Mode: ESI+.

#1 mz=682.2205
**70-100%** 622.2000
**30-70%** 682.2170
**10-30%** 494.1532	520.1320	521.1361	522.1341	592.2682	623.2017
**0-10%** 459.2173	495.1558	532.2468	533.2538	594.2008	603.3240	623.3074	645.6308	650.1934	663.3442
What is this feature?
No annotation. RT 322 s. Collision energy 30.

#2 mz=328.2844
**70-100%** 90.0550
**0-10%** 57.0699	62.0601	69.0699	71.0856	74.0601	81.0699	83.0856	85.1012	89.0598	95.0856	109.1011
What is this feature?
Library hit: Ala-C16:0; C19H37NO3; [M+H]+; CCCCCCCCCCCCCCCC(=O)NC(C)C(=O)O. Chain isomers are possible. RT 323 s. Collision energy 30.
Peak formulas, by exact mass: 57.0699 = C4H9+; 69.0699 = C5H9+; 71.0856 = C5H11+; 81.0699 = C6H9+; 83.0856 = C6H11+; 85.1012 = C6H13+; 90.0550 = C3H8NO2+; 95.0856 = C7H11+; 109.1011 = C8H13+

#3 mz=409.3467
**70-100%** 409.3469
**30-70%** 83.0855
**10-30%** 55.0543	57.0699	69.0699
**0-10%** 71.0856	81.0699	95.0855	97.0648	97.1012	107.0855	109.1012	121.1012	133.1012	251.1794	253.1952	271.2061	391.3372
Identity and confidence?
Composition C29H45O+; not identified further. Likely class: Steroids and steroid derivatives. RT 322 s. Collision energy 30.
Peak formulas, by exact mass: 55.0543 = C4H7+; 57.0699 = C4H9+; 69.0699 = C5H9+; 71.0856 = C5H11+; 81.0699 = C6H9+; 83.0855 = C6H11+; 95.0855 = C7H11+; 97.0648 = C6H9O+; 97.1012 = C7H13+; 107.0855 = C8H11+; 109.1012 = C8H13+; 121.1012 = C9H13+; 133.1012 = C10H13+; 251.1794 = C19H23+; 253.1952 = C19H25+; 271.2061 = C19H27O+; 391.3372 = C29H43+; 409.3469 = precursor

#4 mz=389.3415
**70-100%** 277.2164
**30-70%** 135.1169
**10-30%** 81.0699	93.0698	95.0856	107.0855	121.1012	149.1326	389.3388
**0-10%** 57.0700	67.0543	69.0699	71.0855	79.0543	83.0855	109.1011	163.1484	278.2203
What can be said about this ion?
Ion formula probably C26H45O2+. RT 322 s. Collision energy 30.
Peak formulas, by exact mass: 57.0700 = C4H9+; 67.0543 = C5H7+; 69.0699 = C5H9+; 71.0855 = C5H11+; 79.0543 = C6H7+; 81.0699 = C6H9+; 83.0855 = C6H11+; 93.0698 = C7H9+; 95.0856 = C7H11+; 107.0855 = C8H11+; 109.1011 = C8H13+; 121.1012 = C9H13+; 135.1169 = C10H15+; 149.1326 = C11H17+; 163.1484 = C12H19+; 277.2164 = C18H29O2+; 389.3388 = precursor
Ranked candidates for C26H44O2 [M+H]+: CC(CCC(C)(C)O)C1CCC2C3CC=C4CC(O)CCC4(C)C3CCC12C (14%); CC(C)(O)CCCC1CCC2C3CC=C4CC(C)(O)CCC4(C)C3CCC12C (5%); CC(CCC(C)(C)O)C1CCC2C3CC=C4CC(C)(O)CCC4C3CCC12C (4%); other (77%)

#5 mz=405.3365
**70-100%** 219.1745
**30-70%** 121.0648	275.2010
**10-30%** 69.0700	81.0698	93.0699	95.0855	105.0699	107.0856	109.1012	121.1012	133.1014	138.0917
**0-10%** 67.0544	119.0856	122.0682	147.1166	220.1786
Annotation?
Ion formula probably C26H45O3+. RT 322 s. Collision energy 30.
Peak formulas, by exact mass: 67.0544 = C5H7+; 69.0700 = C5H9+; 81.0698 = C6H9+; 93.0699 = C7H9+; 95.0855 = C7H11+; 105.0699 = C8H9+; 107.0856 = C8H11+; 109.1012 = C8H13+; 119.0856 = C9H11+; 121.0648 = C8H9O+; 121.1012 = C9H13+; 133.1014 = C10H13+; 147.1166 = C11H15+; 219.1745 = C15H23O+; 275.2010 = C18H27O2+

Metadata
Organism or sample type: Medicago sativa (alfalfa silage)
Acquired on: Thermo Orbitrap Exploris 120
Method: positive mode
Material: alfalfa silage
Treatment: no inoculation (water spray control)
Sample: factor: No inoculation; sample source: CK Silage
Study: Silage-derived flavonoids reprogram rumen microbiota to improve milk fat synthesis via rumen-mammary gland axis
